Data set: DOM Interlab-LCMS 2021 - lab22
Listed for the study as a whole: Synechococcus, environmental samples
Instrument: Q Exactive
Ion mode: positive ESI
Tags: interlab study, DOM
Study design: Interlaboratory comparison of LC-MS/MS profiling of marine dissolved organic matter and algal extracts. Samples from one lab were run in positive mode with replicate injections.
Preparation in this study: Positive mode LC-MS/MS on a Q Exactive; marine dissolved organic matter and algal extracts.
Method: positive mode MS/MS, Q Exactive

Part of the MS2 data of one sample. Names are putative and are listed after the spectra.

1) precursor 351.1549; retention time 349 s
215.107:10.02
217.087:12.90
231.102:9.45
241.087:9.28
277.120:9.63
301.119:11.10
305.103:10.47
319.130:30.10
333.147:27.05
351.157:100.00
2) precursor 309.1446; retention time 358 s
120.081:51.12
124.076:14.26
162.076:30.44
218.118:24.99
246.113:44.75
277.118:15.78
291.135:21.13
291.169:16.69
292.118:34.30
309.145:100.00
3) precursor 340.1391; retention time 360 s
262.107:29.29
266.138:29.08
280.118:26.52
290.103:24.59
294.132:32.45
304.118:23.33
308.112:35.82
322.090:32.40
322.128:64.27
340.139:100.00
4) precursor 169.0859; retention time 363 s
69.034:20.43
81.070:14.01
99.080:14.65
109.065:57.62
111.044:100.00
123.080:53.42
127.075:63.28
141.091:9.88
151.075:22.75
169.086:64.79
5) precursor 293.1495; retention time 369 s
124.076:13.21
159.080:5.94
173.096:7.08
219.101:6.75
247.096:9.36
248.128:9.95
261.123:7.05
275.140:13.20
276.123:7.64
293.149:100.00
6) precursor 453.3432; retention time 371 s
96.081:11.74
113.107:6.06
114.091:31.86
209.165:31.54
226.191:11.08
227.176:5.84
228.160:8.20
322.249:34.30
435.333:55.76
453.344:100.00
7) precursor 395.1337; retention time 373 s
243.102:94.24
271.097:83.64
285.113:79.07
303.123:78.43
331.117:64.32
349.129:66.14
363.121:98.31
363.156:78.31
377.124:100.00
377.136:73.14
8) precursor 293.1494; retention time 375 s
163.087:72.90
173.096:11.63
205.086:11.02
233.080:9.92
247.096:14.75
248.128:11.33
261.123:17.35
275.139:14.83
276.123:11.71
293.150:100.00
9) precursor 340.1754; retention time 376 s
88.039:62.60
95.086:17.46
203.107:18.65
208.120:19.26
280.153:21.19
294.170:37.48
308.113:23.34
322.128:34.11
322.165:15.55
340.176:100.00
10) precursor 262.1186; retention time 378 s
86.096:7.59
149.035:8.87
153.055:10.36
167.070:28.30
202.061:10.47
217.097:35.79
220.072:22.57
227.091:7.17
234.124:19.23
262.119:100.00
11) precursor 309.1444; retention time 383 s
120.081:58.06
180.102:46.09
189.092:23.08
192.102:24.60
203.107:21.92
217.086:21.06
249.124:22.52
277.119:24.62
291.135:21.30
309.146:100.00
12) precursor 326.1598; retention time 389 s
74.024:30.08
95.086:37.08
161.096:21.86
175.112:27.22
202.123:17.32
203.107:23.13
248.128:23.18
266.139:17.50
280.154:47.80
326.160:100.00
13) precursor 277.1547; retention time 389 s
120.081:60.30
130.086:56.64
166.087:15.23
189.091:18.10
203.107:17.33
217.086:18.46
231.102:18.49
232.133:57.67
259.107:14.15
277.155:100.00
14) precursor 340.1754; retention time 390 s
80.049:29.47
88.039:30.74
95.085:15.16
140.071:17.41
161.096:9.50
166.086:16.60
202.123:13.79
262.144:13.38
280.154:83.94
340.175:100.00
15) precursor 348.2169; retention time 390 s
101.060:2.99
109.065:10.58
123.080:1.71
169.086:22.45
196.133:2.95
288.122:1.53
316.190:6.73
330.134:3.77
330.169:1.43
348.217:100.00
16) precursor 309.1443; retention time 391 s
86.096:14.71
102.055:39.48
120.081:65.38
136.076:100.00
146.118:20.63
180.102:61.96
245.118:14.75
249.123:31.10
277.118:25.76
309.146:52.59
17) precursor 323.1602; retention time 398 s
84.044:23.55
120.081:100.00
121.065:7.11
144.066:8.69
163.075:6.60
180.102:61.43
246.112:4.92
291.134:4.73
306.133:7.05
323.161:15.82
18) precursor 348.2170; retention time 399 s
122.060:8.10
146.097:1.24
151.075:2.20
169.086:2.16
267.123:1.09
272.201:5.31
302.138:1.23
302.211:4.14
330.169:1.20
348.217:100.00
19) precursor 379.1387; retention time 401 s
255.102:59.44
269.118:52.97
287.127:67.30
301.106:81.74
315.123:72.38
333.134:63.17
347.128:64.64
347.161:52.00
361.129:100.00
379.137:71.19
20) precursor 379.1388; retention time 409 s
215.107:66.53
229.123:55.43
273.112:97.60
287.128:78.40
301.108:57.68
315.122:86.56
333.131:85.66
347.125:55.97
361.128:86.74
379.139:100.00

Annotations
1 (351.1549): The ion is C17H23N2O6+.
Fragment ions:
  215.107 C14H15O2+
  217.087 C13H13O3+
  231.102 C14H15O3+
  241.087 C15H13O3+
  301.119 C16H17N2O4+ loss of CH6O2
  305.103 C16H17O6+ loss of CH6N2
  319.130 C16H19N2O5+ loss of CH4O
  351.157 C17H23N2O6+ (precursor)
2 (309.1446): Ion C15H21N2O5+, likely [M+H]+ of C15H20N2O5; structure open. (p = 0.92).
Fragment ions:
  120.081 C8H10N+
  124.076 C7H10NO+
  162.076 C6H12NO4+
  218.118 C13H16NO2+ loss of C2H5NO3
  246.113 C14H16NO3+ loss of CH5NO2
  277.118 C14H17N2O4+ loss of CH4O
  292.118 C15H18NO5+ loss of NH3
  309.145 C15H21N2O5+ (precursor)
3 (340.1391): The ion is C16H22NO7+. (p = 0.99).
Fragment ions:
  262.107 C14H16NO4+ loss of C2H6O3
  266.138 C14H20NO4+ loss of C2H2O3
  280.118 C14H18NO5+ loss of C2H4O2
  290.103 C15H16NO5+ loss of CH6O2
  304.118 C16H18NO5+ loss of 2 H2O
  322.128 C16H20NO6+ loss of H2O
  340.139 C16H22NO7+ (precursor)
4 (169.0859): The ion is C9H13O3+. (p = 1.00).
Fragment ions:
  69.034 C4H5O+
  81.070 C6H9+ loss of C3H4O3
  99.080 C6H11O+ loss of C3H2O2
  109.065 C7H9O+ loss of C2H4O2
  111.044 C6H7O2+ loss of C3H6O
  123.080 C8H11O+ loss of CH2O2
  127.075 C7H11O2+ loss of C2H2O
  141.091 C8H13O2+ loss of CO
  151.075 C9H11O2+ loss of H2O
  169.086 C9H13O3+ (precursor)
Chance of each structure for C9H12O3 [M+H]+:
  3-methyl-2-(3-oxobutyl)-2H-furan-5-one, CC(=O)CCC1OC(=O)C=C1C 0.18
  Epoxyoxophorone, CC1(C)CC(=O)C2OC2(C)C1=O 0.04
  2-(3-oxobutyl)cyclopentane-1,3-dione, CC(=O)CCC1C(=O)CCC1=O 0.03
  CC(=O)CCC1=C(C)COC1=O (in silico) 0.03
  other 0.72
5 (293.1495): Ion C15H21N2O4+, likely [M+H]+ of C15H20N2O4; structure open. (p = 0.83).
Fragment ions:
  124.076 C7H10NO+
  159.080 C11H11O+
  173.096 C12H13O+
  219.101 C13H15O3+ loss of C2H6N2O
  247.096 C14H15O4+ loss of CH6N2
  248.128 C14H18NO3+ loss of CH3NO
  261.123 C14H17N2O3+ loss of CH4O
  275.140 C15H19N2O3+ loss of H2O
  276.123 C15H18NO4+ loss of NH3
  293.149 C15H21N2O4+ (precursor)
Chance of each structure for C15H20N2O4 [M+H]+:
  Epiderstatin, CC1CC(C)C(O)=NC1=CC(=O)CC1CC(=O)N=C(O)C1 0.42
  Bripiodionen, CC(C)C1OC(=C2C(=O)C(CC(N)=O)N=C2O)C=CC1C 0.19
  CC1(C)CC(=O)C(C(=N)CC2CC(=O)NC(=O)C2)=C(O)C1 0.03
  other 0.36
6 (453.3432): The ion is C24H45N4O4+. Likely class: Lactams. (p = 0.99).
Fragment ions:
  96.081 C6H10N+
  113.107 C6H13N2+
  114.091 C6H12NO+
  209.165 C12H21N2O+
  226.191 C12H24N3O+
  227.176 C12H23N2O2+
  228.160 C12H22NO3+
  322.249 C18H32N3O2+
  435.333 C24H43N4O3+ loss of H2O
  453.344 C24H45N4O4+ (precursor)
7 (395.1337): Ion C19H23O9+, likely [M+H]+ of C19H22O9; structure open. (p = 0.92).
Fragment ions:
  243.102 C15H15O3+
  271.097 C16H15O4+
  285.113 C17H17O4+
  303.123 C17H19O5+ loss of C2H4O4
  331.117 C18H19O6+ loss of CH2O2 + H2O
  349.129 C18H21O7+ loss of CH2O2
  377.124 C19H21O8+ loss of H2O
8 (293.1494): The ion is C15H21N2O4+. (p = 0.91).
Fragment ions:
  163.087 C9H11N2O+
  173.096 C12H13O+
  205.086 C12H13O3+ loss of C3H8N2O
  233.080 C13H13O4+ loss of C2H8N2
  247.096 C14H15O4+ loss of CH6N2
  248.128 C14H18NO3+ loss of CH3NO
  261.123 C14H17N2O3+ loss of CH4O
  275.139 C15H19N2O3+ loss of H2O
  276.123 C15H18NO4+ loss of NH3
  293.150 C15H21N2O4+ (precursor)
9 (340.1754): The ion is C17H26NO6+. (p = 0.99).
Fragment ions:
  88.039 C3H6NO2+
  95.086 C7H11+
  203.107 C13H15O2+
  294.170 C16H24NO4+ loss of CH2O2
  322.165 C17H24NO5+ loss of H2O
  340.176 C17H26NO6+ (precursor)
10 (262.1186): Formula C13H15N3O3, ion [M+H]+. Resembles Imazapyr (C(C)(C)C1(C)N=C(c2ncccc2C(=O)O)NC1=O) but not peak for peak; possibly an isomer.
Fragment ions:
  86.096 C5H12N+
  149.035 C7H5N2O2+
  202.061 C10H8N3O2+ loss of C3H8O
  217.097 C12H13N2O2+ loss of CH3NO
  220.072 C10H10N3O3+ loss of C3H6
  234.124 C12H16N3O2+ loss of CO
  262.119 C13H16N3O3+ (precursor)
11 (309.1444): Ion C15H21N2O5+, likely [M+H]+ of C15H20N2O5; structure open.
Fragment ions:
  120.081 C8H10N+
  180.102 C10H14NO2+
  189.092 C12H13O2+
  192.102 C11H14NO2+
  203.107 C13H15O2+
  217.086 C13H13O3+ loss of C2H8N2O2
  249.124 C13H17N2O3+ loss of C2H4O2
  277.119 C14H17N2O4+ loss of CH4O
  309.146 C15H21N2O5+ (precursor)
Chance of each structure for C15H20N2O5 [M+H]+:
  COC(=O)CC(N)C(=O)NC(Cc1ccccc1)C(=O)OC 0.20
  COC(=O)C(Cc1ccccc1)NC(=O)CCC(N)C(=O)O (in silico) 0.03
  other 0.77
12 (326.1598): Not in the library, but it fragments like 3-Pyrrolidineacetic acid, 2-carboxy-4-[(1Z,3E,5R)-5-carboxy-1-methyl-1,3-hexadien-1-yl]-, (2S,3S,4S)- (CC(=CC=CC(C)C(=O)O)C1CNC(C(=O)O)C1CC(=O)O) offset by +14.0157 = +CH2. Likely C16H23NO6, observed as [M+H]+. The link is tentative.
Fragment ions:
  95.086 C7H11+
  161.096 C11H13O+
  175.112 C12H15O+
  202.123 C13H16NO+
  203.107 C13H15O2+
  248.128 C14H18NO3+ loss of C2H6O3
  266.139 C14H20NO4+ loss of C2H4O2
  280.154 C15H22NO4+ loss of CH2O2
  326.160 C16H24NO6+ (precursor)
13 (277.1547): Ion formula probably C15H21N2O3+. (p = 0.79).
Fragment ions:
  120.081 C8H10N+
  130.086 C6H12NO2+
  166.087 C9H12NO2+
  189.091 C12H13O2+ loss of C3H8N2O
  203.107 C13H15O2+ loss of C2H6N2O
  217.086 C13H13O3+ loss of C2H8N2
  231.102 C14H15O3+ loss of CH6N2
  232.133 C14H18NO2+ loss of CH3NO
  277.155 C15H21N2O3+ (precursor)
14 (340.1754): Ion C17H26NO6+, likely [M+H]+ of C17H25NO6; structure open. Likely class: Carboxylic acids and derivatives.
Fragment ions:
  80.049 C5H6N+
  88.039 C3H6NO2+
  95.085 C7H11+
  140.071 C7H10NO2+
  161.096 C11H13O+
  166.086 C9H12NO2+
  202.123 C13H16NO+
  262.144 C15H20NO3+ loss of C2H6O3
  280.154 C15H22NO4+ loss of C2H4O2
  340.175 C17H26NO6+ (precursor)
15 (348.2169): Ion formula probably C20H30NO4+. (p = 0.75).
Fragment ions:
  101.060 C5H9O2+
  109.065 C7H9O+
  123.080 C8H11O+
  169.086 C9H13O3+
  196.133 C11H18NO2+
  316.190 C19H26NO3+ loss of CH4O
  348.217 C20H30NO4+ (precursor)
16 (309.1443): Ion C15H21N2O5+, likely [M+H]+ of C15H20N2O5; structure open. Likely class: Carboxylic acids and derivatives. (p = 0.94).
Fragment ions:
  86.096 C5H12N+
  102.055 C4H8NO2+
  120.081 C8H10N+
  136.076 C8H10NO+
  146.118 C7H16NO2+
  180.102 C10H14NO2+
  249.123 C13H17N2O3+ loss of C2H4O2
  277.118 C14H17N2O4+ loss of CH4O
  309.146 C15H21N2O5+ (precursor)
Chance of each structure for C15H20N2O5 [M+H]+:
  COC(=O)CC(N)C(=O)NC(Cc1ccccc1)C(=O)OC 0.49
  other 0.51
17 (323.1602): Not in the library, but it fragments like 3-hydroxypentanoyl phenylalanine (CCC(O)CC(=O)NC(Cc1ccccc1)C(=O)O) offset by +57.0215 = +C2H3NO. So [M+H]+ of C16H22N2O5. The scaffold is a hypothesis.
Fragment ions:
  120.081 C8H10N+
  121.065 C8H9O+
  144.066 C6H10NO3+
  163.075 C10H11O2+
  180.102 C10H14NO2+
  291.134 C15H19N2O4+ loss of CH4O
  323.161 C16H23N2O5+ (precursor)
18 (348.2170): The ion is C20H30NO4+.
Fragment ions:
  122.060 C7H8NO+
  146.097 C10H12N+
  151.075 C9H11O2+
  169.086 C9H13O3+
  272.201 C18H26NO+ loss of C2H4O3
  302.211 C19H28NO2+ loss of CH2O2
  348.217 C20H30NO4+ (precursor)
19 (379.1387): The ion is C19H23O8+. (p = 1.00).
Fragment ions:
  255.102 C16H15O3+
  269.118 C17H17O3+
  287.127 C17H19O4+ loss of C2H4O4
  315.123 C18H19O5+ loss of CH2O2 + H2O
  333.134 C18H21O6+ loss of CH2O2
  361.129 C19H21O7+ loss of H2O
  379.137 C19H23O8+ (precursor)
20 (379.1388): Ion C19H23O8+, likely [M+H]+ of C19H22O8; structure open. (p = 0.84).
Fragment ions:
  215.107 C14H15O2+
  229.123 C15H17O2+
  273.112 C16H17O4+
  287.128 C17H19O4+ loss of C2H4O4
  301.108 C17H17O5+ loss of C2H6O3
  315.122 C18H19O5+ loss of CH2O2 + H2O
  361.128 C19H21O7+ loss of H2O
  379.139 C19H23O8+ (precursor)
